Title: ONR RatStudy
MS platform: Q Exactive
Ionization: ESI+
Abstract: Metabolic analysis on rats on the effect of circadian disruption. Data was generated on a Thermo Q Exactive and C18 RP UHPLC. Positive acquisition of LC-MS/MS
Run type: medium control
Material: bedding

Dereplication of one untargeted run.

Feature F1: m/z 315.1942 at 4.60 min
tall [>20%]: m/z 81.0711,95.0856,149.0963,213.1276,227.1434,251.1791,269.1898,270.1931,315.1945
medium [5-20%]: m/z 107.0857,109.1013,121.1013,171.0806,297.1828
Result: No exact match. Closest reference: 7-hydroxy-1,4a-dimethyl-9-oxo-7-propan-2-yl-2,3,4,4b,5,6,10,10a-octahydrophenanthrene-1-carboxylic acid, CC(C)C1(O)C=C2C(=O)CC3C(C)(C(=O)O)CCCC3(C)C2CC1 ([M+H-H2O]+ 317.2111), shifted by -2.0157 (-H2). That gives C20H27O3+. The scaffold is a hypothesis.
Peaks: 315.1945 C20H27O3+ precursor; 269.1898 C19H25O+ loss of CH2O2; 251.1791 C19H23+ loss of CH2O2 + H2O; 227.1434 C16H19O+ loss of C4H8O2; 213.1276 C15H17O+; 149.0963 C10H13O+; 121.1013 C9H13+; 109.1013 C8H13+; 107.0857 C8H11+; 95.0856 C7H11+

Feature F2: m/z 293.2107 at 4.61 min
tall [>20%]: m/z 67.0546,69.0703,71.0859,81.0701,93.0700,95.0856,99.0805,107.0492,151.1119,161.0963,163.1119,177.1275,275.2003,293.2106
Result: Composition C18H29O3+; not identified further. Confidence 1.00.
Peaks: 293.2106 C18H29O3+ precursor; 275.2003 C18H27O2+ loss of H2O; 177.1275 C12H17O+; 163.1119 C11H15O+; 161.0963 C11H13O+; 151.1119 C10H15O+; 107.0492 C7H7O+; 99.0805 C6H11O+; 95.0856 C7H11+; 93.0700 C7H9+; 81.0701 C6H9+; 71.0859 C5H11+; 69.0703 C5H9+; 67.0546 C5H7+

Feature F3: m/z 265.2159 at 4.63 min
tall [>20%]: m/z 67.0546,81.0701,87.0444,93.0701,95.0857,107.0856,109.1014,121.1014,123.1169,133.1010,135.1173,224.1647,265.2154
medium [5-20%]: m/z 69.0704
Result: Composition C17H29O2+; not identified further. Confidence 1.00.
Peaks: 265.2154 C17H29O2+ precursor; 135.1173 C10H15+; 133.1010 C10H13+; 123.1169 C9H15+; 121.1014 C9H13+; 109.1014 C8H13+; 107.0856 C8H11+; 95.0857 C7H11+; 93.0701 C7H9+; 87.0444 C4H7O2+; 81.0701 C6H9+; 69.0704 C5H9+; 67.0546 C5H7+

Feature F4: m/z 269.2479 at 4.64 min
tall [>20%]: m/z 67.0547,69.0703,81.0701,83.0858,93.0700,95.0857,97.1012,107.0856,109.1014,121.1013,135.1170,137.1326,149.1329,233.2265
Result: Composition C17H33O2+; not identified further. Confidence 1.00.
Peaks: 233.2265 C17H29+ loss of 2 H2O; 137.1326 C10H17+; 135.1170 C10H15+; 121.1013 C9H13+; 109.1014 C8H13+; 107.0856 C8H11+; 97.1012 C7H13+; 95.0857 C7H11+; 93.0700 C7H9+; 83.0858 C6H11+; 81.0701 C6H9+; 69.0703 C5H9+; 67.0547 C5H7+

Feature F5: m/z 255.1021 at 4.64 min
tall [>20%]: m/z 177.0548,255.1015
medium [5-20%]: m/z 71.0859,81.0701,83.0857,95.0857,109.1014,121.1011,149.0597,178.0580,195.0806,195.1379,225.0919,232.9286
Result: Composition C16H15O3+; not identified further. Confidence 0.99.
Peaks: 255.1015 C16H15O3+ precursor; 225.0919 C15H13O2+ loss of CH2O; 195.0806 C14H11O+ loss of C2H4O2; 177.0548 C10H9O3+ loss of C6H6; 149.0597 C9H9O2+; 81.0701 C6H9+

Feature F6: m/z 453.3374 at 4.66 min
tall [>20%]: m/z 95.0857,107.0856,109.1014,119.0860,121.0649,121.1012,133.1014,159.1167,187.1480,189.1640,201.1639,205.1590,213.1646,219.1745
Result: Composition C30H45O3+; not identified further. Likely class: Prenol lipids. Confidence 1.00.
Peaks: 219.1745 C15H23O+; 213.1646 C16H21+; 205.1590 C14H21O+; 201.1639 C15H21+; 189.1640 C14H21+; 187.1480 C14H19+; 159.1167 C12H15+; 133.1014 C10H13+; 121.1012 C9H13+; 121.0649 C8H9O+; 119.0860 C9H11+; 109.1014 C8H13+; 107.0856 C8H11+; 95.0857 C7H11+

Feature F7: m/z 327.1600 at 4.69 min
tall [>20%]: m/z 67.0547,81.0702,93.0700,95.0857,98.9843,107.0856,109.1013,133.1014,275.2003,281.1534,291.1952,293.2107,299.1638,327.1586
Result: Composition C20H23O4+; not identified further. Confidence 0.99.
Peaks: 327.1586 C20H23O4+ precursor; 299.1638 C19H23O3+ loss of CO; 281.1534 C19H21O2+ loss of CH2O2; 133.1014 C10H13+; 109.1013 C8H13+; 107.0856 C8H11+; 95.0857 C7H11+; 93.0700 C7H9+; 81.0702 C6H9+; 67.0547 C5H7+

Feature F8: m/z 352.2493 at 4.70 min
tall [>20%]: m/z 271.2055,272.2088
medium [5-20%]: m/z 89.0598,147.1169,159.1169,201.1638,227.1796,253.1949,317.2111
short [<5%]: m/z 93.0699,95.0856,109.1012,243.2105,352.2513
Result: C20H34NO4+; most likely C20H30O4 as [M+NH4]+. No structure assigned. Confidence 0.96.
Ranked candidates for C20H30O4 [M+NH4]+: CC12CCC3(C1)C(=O)CC1C(C)(C(=O)O)CCCC1(C)C3C(O)C2, p=6%; CC12CCOC1C1C(=O)CC3C(C)(C(=O)O)CCCC3(C)C1CC2, p=5%; not listed, p=89%
Peaks: 352.2513 C20H34NO4+ precursor; 317.2111 C20H29O3+ loss of H2O + NH3; 271.2055 C19H27O+ loss of CH7NO3; 253.1949 C19H25+ loss of CH9NO4; 227.1796 C17H23+; 201.1638 C15H21+; 159.1169 C12H15+; 147.1169 C11H15+; 109.1012 C8H13+

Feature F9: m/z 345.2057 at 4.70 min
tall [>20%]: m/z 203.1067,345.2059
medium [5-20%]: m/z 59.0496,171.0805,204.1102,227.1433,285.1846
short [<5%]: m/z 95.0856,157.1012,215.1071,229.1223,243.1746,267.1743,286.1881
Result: C21H29O4+; most likely C21H28O4 as [M+H]+. No structure assigned. Confidence 0.96.
Ranked candidates for C21H28O4 [M+H]+: Methyl 15-hydroxy-7-oxodehydroabietate, COC(=O)C1(C)CCCC2(C)c3ccc(C(C)(C)O)cc3C(=O)CC12, p=38%; COC(=O)C1(C)CCCC2(C)c3cc(OC)c(C(C)=O)cc3CCC12, p=27%; COC(=O)C1(C)CCCC2(C)c3cc(O)c(C(C)C)cc3C(=O)CC12, p=5%; not listed, p=30%
Peaks: 345.2059 C21H29O4+ precursor; 285.1846 C19H25O2+ loss of C2H4O2; 227.1433 C16H19O+; 203.1067 C13H15O2+; 171.0805 C12H11O+; 59.0496 C3H7O+

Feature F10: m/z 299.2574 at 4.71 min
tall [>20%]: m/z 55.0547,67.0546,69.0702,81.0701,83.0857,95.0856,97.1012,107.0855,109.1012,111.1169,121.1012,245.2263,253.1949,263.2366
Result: Composition C18H35O3+; not identified further. Confidence 1.00.
Peaks: 263.2366 C18H31O+ loss of 2 H2O; 245.2263 C18H29+ loss of 3 H2O; 121.1012 C9H13+; 111.1169 C8H15+; 109.1012 C8H13+; 107.0855 C8H11+; 97.1012 C7H13+; 95.0856 C7H11+; 83.0857 C6H11+; 81.0701 C6H9+; 69.0702 C5H9+; 67.0546 C5H7+; 55.0547 C4H7+

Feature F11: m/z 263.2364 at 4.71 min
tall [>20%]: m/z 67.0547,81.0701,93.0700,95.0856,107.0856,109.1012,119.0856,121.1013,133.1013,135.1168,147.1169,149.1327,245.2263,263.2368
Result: Composition C18H31O+; not identified further. Confidence 0.99.
Peaks: 263.2368 C18H31O+ precursor; 245.2263 C18H29+ loss of H2O; 149.1327 C11H17+; 147.1169 C11H15+; 135.1168 C10H15+; 133.1013 C10H13+; 121.1013 C9H13+; 119.0856 C9H11+; 109.1012 C8H13+; 107.0856 C8H11+; 95.0856 C7H11+; 93.0700 C7H9+; 81.0701 C6H9+; 67.0547 C5H7+

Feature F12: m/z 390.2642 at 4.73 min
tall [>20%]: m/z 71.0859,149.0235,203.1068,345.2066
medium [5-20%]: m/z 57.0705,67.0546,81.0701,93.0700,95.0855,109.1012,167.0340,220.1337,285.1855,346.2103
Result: C23H36NO4+; most likely C23H32O4 as [M+NH4]+. No structure assigned. Confidence 0.97.
Peaks: 345.2066 C21H29O4+ loss of C2H7N; 285.1855 C19H25O2+; 220.1337 C13H18NO2+; 203.1068 C13H15O2+; 167.0340 C8H7O4+; 149.0235 C8H5O3+; 109.1012 C8H13+; 95.0855 C7H11+; 93.0700 C7H9+; 81.0701 C6H9+; 71.0859 C5H11+; 67.0546 C5H7+; 57.0705 C4H9+

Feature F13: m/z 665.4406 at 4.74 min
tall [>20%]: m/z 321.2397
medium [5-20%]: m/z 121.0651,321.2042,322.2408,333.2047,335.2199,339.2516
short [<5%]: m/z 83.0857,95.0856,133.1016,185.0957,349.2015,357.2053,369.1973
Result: No annotation.

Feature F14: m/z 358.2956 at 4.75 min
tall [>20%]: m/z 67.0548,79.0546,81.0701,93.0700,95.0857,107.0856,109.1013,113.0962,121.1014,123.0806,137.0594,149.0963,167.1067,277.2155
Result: Ion formula probably C20H40NO4+. Confidence 0.57.
Peaks: 277.2155 C18H29O2+ loss of C2H11NO2; 167.1067 C10H15O2+; 149.0963 C10H13O+; 137.0594 C8H9O2+; 123.0806 C8H11O+; 121.1014 C9H13+; 113.0962 C7H13O+; 109.1013 C8H13+; 107.0856 C8H11+; 95.0857 C7H11+; 93.0700 C7H9+; 81.0701 C6H9+; 79.0546 C6H7+; 67.0548 C5H7+

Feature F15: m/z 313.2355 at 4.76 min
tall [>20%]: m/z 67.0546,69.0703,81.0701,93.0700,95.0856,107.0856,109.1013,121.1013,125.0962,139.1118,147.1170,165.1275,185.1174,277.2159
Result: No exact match. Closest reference: FA 18:3;O ([M+H]+ 295.2268), shifted by +18.0106 (+H2O). That gives C18H33O4+. Suggests water added: a hydrated form, or a less dehydrated ion of the same compound. The formula is firmer than the structure.
Peaks: 277.2159 C18H29O2+ loss of 2 H2O; 165.1275 C11H17O+; 147.1170 C11H15+; 139.1118 C9H15O+; 125.0962 C8H13O+; 121.1013 C9H13+; 109.1013 C8H13+; 107.0856 C8H11+; 95.0856 C7H11+; 93.0700 C7H9+; 81.0701 C6H9+; 69.0703 C5H9+; 67.0546 C5H7+

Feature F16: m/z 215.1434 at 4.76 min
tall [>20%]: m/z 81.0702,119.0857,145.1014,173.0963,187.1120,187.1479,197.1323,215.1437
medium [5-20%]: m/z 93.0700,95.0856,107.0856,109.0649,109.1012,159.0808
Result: Composition C15H19O+; not identified further. Confidence 1.00.
Peaks: 215.1437 C15H19O+ precursor; 197.1323 C15H17+ loss of H2O; 187.1479 C14H19+ loss of CO; 187.1120 C13H15O+ loss of C2H4; 173.0963 C12H13O+ loss of C3H6; 159.0808 C11H11O+ loss of C4H8; 145.1014 C11H13+ loss of C4H6O; 119.0857 C9H11+ loss of C6H8O; 109.1012 C8H13+; 109.0649 C7H9O+; 107.0856 C8H11+; 95.0856 C7H11+; 93.0700 C7H9+; 81.0702 C6H9+

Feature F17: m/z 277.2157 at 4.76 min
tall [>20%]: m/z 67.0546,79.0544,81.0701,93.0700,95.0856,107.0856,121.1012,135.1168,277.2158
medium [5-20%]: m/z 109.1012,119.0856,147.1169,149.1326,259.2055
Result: Composition C18H29O2+; not identified further. Confidence 1.00. May be an in-source fragment of F15.
Peaks: 277.2158 C18H29O2+ precursor; 259.2055 C18H27O+ loss of H2O; 149.1326 C11H17+; 147.1169 C11H15+; 135.1168 C10H15+; 121.1012 C9H13+; 119.0856 C9H11+; 109.1012 C8H13+; 107.0856 C8H11+; 95.0856 C7H11+; 93.0700 C7H9+; 81.0701 C6H9+; 79.0544 C6H7+; 67.0546 C5H7+

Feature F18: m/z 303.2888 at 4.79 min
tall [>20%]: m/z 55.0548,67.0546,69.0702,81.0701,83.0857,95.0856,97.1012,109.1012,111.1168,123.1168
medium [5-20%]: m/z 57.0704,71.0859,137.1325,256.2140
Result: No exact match. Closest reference: 9,10-Dihydroxystearic acid, CCCCCCCCC(O)C(O)CCCCCCCC(=O)O ([M+H-H2O]+ 299.2581), shifted by +4.0313 (+H4). That gives C18H39O3+. Suggests four more hydrogens. Treat the relationship as a lead only.
Peaks: 137.1325 C10H17+; 123.1168 C9H15+; 111.1168 C8H15+; 109.1012 C8H13+; 97.1012 C7H13+; 95.0856 C7H11+; 83.0857 C6H11+; 81.0701 C6H9+; 71.0859 C5H11+; 69.0702 C5H9+; 67.0546 C5H7+; 57.0704 C4H9+; 55.0548 C4H7+

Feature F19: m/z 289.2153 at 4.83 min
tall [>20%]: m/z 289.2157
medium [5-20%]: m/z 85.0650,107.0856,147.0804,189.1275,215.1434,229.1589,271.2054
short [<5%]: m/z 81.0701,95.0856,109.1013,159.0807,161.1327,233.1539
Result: Composition C19H29O2+; not identified further. Confidence 1.00.
Peaks: 289.2157 C19H29O2+ precursor; 271.2054 C19H27O+ loss of H2O; 233.1539 C15H21O2+ loss of C4H8; 229.1589 C16H21O+ loss of C3H8O; 215.1434 C15H19O+ loss of C4H10O; 189.1275 C13H17O+; 161.1327 C12H17+; 159.0807 C11H11O+; 147.0804 C10H11O+; 109.1013 C8H13+; 107.0856 C8H11+; 95.0856 C7H11+; 85.0650 C5H9O+; 81.0701 C6H9+

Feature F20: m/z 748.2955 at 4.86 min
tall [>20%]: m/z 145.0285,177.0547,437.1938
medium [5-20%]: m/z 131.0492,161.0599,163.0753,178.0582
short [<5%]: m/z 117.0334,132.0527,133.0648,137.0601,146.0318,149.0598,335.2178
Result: C40H46NO13+; most likely C40H42O13 as [M+NH4]+. No structure assigned. Confidence 0.98.
Ranked candidates for C40H42O13 [M+NH4]+: Erythro-carolignan E, COc1cc(C=CC(=O)OCCCc2ccc(OC(COC(=O)C=Cc3ccc(O)c(OC)c3)C(O)c3ccc(O)c(OC)c3)c(OC)c2)ccc1O, p=49%; COc1ccc(C(O)C(COC(=O)C=Cc2ccc(O)c(OC)c2)Oc2ccc(CCCOC(=O)C=Cc3ccc(O)c(OC)c3)cc2OC)cc1O, p=4%; not listed, p=47%
Peaks: 437.1938 C26H29O6+; 177.0547 C10H9O3+; 163.0753 C10H11O2+; 161.0599 C10H9O2+; 145.0285 C9H5O2+; 131.0492 C9H7O+

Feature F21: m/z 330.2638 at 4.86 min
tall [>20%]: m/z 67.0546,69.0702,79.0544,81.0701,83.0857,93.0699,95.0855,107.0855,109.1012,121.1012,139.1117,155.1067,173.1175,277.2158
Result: C18H36NO4+; most likely C18H32O4 as [M+NH4]+. No structure assigned. Confidence 0.99.
Peaks: 277.2158 C18H29O2+ loss of 2 H2O + NH3; 173.1175 C9H17O3+; 155.1067 C9H15O2+; 139.1117 C9H15O+; 121.1012 C9H13+; 109.1012 C8H13+; 107.0855 C8H11+; 95.0855 C7H11+; 93.0699 C7H9+; 83.0857 C6H11+; 81.0701 C6H9+; 79.0544 C6H7+; 69.0702 C5H9+; 67.0546 C5H7+

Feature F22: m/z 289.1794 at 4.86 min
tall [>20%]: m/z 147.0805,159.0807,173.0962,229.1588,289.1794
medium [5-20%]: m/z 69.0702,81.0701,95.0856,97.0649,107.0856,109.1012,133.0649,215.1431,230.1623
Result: C18H25O3+; most likely C18H24O3 as [M+H]+. No structure assigned. Confidence 0.95.
Ranked candidates for C18H24O3 [M+H]+: COC(=O)C1(C)CCCC2(C)c3cc(O)ccc3CCC12, p=14%; COC(=O)C1(C)CCCC2(C)c3ccc(O)cc3CCC12, p=5%; COC(=O)C1(C)CCC2c3ccc(O)cc3CCC2C1C, p=4%; not listed, p=77%
Peaks: 289.1794 C18H25O3+ precursor; 229.1588 C16H21O+ loss of C2H4O2; 215.1431 C15H19O+ loss of C3H6O2; 173.0962 C12H13O+; 159.0807 C11H11O+; 147.0805 C10H11O+; 133.0649 C9H9O+; 109.1012 C8H13+; 107.0856 C8H11+; 97.0649 C6H9O+; 95.0856 C7H11+; 81.0701 C6H9+; 69.0702 C5H9+

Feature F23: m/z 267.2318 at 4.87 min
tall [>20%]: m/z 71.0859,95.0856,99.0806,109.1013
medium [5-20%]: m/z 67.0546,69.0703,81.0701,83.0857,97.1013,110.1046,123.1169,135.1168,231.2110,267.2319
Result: C17H31O2+; most likely C17H30O2 as [M+H]+. No structure assigned. Confidence 0.77.
Peaks: 267.2319 C17H31O2+ precursor; 231.2110 C17H27+ loss of 2 H2O; 135.1168 C10H15+; 123.1169 C9H15+; 109.1013 C8H13+; 99.0806 C6H11O+; 97.1013 C7H13+; 95.0856 C7H11+; 83.0857 C6H11+; 81.0701 C6H9+; 71.0859 C5H11+; 69.0703 C5H9+; 67.0546 C5H7+

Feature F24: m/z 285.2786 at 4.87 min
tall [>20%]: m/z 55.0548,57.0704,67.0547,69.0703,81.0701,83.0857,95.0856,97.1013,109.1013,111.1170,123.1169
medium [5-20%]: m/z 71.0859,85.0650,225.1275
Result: Composition C18H37O2+; not identified further. Likely class: Fatty Acyls. Confidence 1.00.
Peaks: 123.1169 C9H15+; 111.1170 C8H15+; 109.1013 C8H13+; 97.1013 C7H13+; 95.0856 C7H11+; 85.0650 C5H9O+; 83.0857 C6H11+; 81.0701 C6H9+; 71.0859 C5H11+; 69.0703 C5H9+; 67.0547 C5H7+; 57.0704 C4H9+; 55.0548 C4H7+

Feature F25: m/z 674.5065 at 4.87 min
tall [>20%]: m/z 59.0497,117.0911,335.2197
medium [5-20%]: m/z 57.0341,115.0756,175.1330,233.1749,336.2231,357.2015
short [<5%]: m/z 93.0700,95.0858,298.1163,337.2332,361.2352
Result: [M+NH4]+ of C33H68O12: PPG (11), CC(O)COC(C)COC(C)COC(C)COC(C)COC(C)COC(C)COC(C)COC(C)COC(C)COC(C)CO. Likely class: Organooxygen compounds. Confidence 0.91.
Ranked candidates for C33H68O12 [M+NH4]+: PPG (11), CC(O)COC(C)COC(C)COC(C)COC(C)COC(C)COC(C)COC(C)COC(C)COC(C)COC(C)CO, p=91%; not listed, p=9%
Peaks: 233.1749 C12H25O4+; 175.1330 C9H19O3+; 117.0911 C6H13O2+; 115.0756 C6H11O2+; 59.0497 C3H7O+; 57.0341 C3H5O+

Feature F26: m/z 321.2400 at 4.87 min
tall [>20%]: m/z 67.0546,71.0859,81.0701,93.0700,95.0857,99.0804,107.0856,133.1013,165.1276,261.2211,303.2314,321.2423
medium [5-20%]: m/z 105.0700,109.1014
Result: Composition C20H33O3+; not identified further. Confidence 1.00.
Peaks: 321.2423 C20H33O3+ precursor; 303.2314 C20H31O2+ loss of H2O; 261.2211 C18H29O+ loss of C2H4O2; 165.1276 C11H17O+; 133.1013 C10H13+; 109.1014 C8H13+; 107.0856 C8H11+; 105.0700 C8H9+; 99.0804 C6H11O+; 95.0857 C7H11+; 93.0700 C7H9+; 81.0701 C6H9+; 71.0859 C5H11+; 67.0546 C5H7+

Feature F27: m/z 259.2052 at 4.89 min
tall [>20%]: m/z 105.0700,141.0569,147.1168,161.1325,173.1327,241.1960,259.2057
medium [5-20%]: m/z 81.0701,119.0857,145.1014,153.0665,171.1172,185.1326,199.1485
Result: Composition C18H27O+; not identified further. Likely class: Fatty Acyls. Confidence 1.00.
Peaks: 259.2057 C18H27O+ precursor; 241.1960 C18H25+ loss of H2O; 199.1485 C15H19+ loss of C3H8O; 185.1326 C14H17+ loss of C4H10O; 173.1327 C13H17+ loss of C5H10O; 171.1172 C13H15+ loss of C5H12O; 161.1325 C12H17+ loss of C6H10O; 147.1168 C11H15+; 145.1014 C11H13+; 119.0857 C9H11+; 105.0700 C8H9+; 81.0701 C6H9+

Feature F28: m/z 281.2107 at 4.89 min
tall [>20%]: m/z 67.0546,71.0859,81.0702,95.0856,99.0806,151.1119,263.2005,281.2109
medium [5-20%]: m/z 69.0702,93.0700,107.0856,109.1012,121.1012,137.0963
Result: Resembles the [M+H]+ spectrum of FA 18:3;O (m/z 295.2268); the precursor differs by -CH2. Formula C17H28O3, [M+H]+. Likely change: one CH2 fewer (demethylated form or lower homolog). The link is tentative.
Peaks: 281.2109 C17H29O3+ precursor; 263.2005 C17H27O2+ loss of H2O; 151.1119 C10H15O+; 137.0963 C9H13O+; 121.1012 C9H13+; 109.1012 C8H13+; 107.0856 C8H11+; 99.0806 C6H11O+; 95.0856 C7H11+; 93.0700 C7H9+; 81.0702 C6H9+; 71.0859 C5H11+; 69.0702 C5H9+; 67.0546 C5H7+

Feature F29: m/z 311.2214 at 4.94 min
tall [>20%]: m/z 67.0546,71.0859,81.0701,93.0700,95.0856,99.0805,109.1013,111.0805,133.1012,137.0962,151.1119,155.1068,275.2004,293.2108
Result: Composition C18H31O4+; not identified further. Confidence 1.00.
Peaks: 293.2108 C18H29O3+ loss of H2O; 275.2004 C18H27O2+ loss of 2 H2O; 155.1068 C9H15O2+; 151.1119 C10H15O+; 137.0962 C9H13O+; 133.1012 C10H13+; 111.0805 C7H11O+; 109.1013 C8H13+; 99.0805 C6H11O+; 95.0856 C7H11+; 93.0700 C7H9+; 81.0701 C6H9+; 71.0859 C5H11+; 67.0546 C5H7+

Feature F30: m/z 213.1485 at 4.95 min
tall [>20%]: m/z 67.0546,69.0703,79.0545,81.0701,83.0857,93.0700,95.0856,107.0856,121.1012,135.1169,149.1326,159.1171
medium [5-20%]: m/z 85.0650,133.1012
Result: Composition C12H21O3+; not identified further. Confidence 1.00.
Ranked candidates for C12H22O4 [M+H-H2O]+: Dodecanedioic acid, O=C(O)CCCCCCCCCCC(=O)O, p=13%; not listed, p=87%
Peaks: 159.1171 C12H15+ loss of 3 H2O; 149.1326 C11H17+ loss of CH2O2 + H2O; 135.1169 C10H15+ loss of C2H6O3; 133.1012 C10H13+ loss of C2H8O3; 121.1012 C9H13+ loss of C3H8O3; 107.0856 C8H11+; 95.0856 C7H11+; 93.0700 C7H9+; 85.0650 C5H9O+; 83.0857 C6H11+; 81.0701 C6H9+; 79.0545 C6H7+; 69.0703 C5H9+; 67.0546 C5H7+

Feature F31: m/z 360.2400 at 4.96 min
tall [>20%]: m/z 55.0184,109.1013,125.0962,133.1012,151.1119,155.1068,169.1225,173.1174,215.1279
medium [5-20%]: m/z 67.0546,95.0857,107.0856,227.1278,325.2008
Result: Composition C18H34NO6+; not identified further. Confidence 0.96.
Peaks: 325.2008 C18H29O5+ loss of H2O + NH3; 227.1278 C12H19O4+; 215.1279 C11H19O4+; 173.1174 C9H17O3+; 169.1225 C10H17O2+; 155.1068 C9H15O2+; 151.1119 C10H15O+; 133.1012 C10H13+; 125.0962 C8H13O+; 109.1013 C8H13+; 107.0856 C8H11+; 95.0857 C7H11+; 67.0546 C5H7+; 55.0184 C3H3O+

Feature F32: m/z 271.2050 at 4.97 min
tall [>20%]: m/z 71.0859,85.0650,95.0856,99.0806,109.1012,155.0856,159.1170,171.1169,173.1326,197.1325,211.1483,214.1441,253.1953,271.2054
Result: Composition C19H27O+; not identified further. Confidence 1.00.
Ranked candidates for C19H26O [M+H]+: CC(C)c1ccc2c(c1)C=CC1C(C)(O)CCCC21C (in silico), p=7%; CC(C)c1ccc2c(c1)CCC1C3(CCCC21C)CO3, p=3%; CC(C)c1ccc2c(c1)CCC1C(C)C(=O)CCC21C (in silico), p=3%; not listed, p=87%
Peaks: 271.2054 C19H27O+ precursor; 253.1953 C19H25+ loss of H2O; 211.1483 C16H19+ loss of C3H8O; 197.1325 C15H17+ loss of C4H10O; 173.1326 C13H17+ loss of C6H10O; 171.1169 C13H15+; 159.1170 C12H15+; 155.0856 C12H11+; 109.1012 C8H13+; 99.0806 C6H11O+; 95.0856 C7H11+; 85.0650 C5H9O+; 71.0859 C5H11+

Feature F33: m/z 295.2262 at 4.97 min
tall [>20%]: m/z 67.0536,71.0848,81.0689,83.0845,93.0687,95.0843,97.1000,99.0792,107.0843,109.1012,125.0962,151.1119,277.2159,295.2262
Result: Composition C18H31O3+; not identified further. Confidence 1.00.
Peaks: 295.2262 C18H31O3+ precursor; 277.2159 C18H29O2+ loss of H2O; 151.1119 C10H15O+; 125.0962 C8H13O+; 109.1012 C8H13+; 71.0848 C5H11+; 67.0536 C5H7+
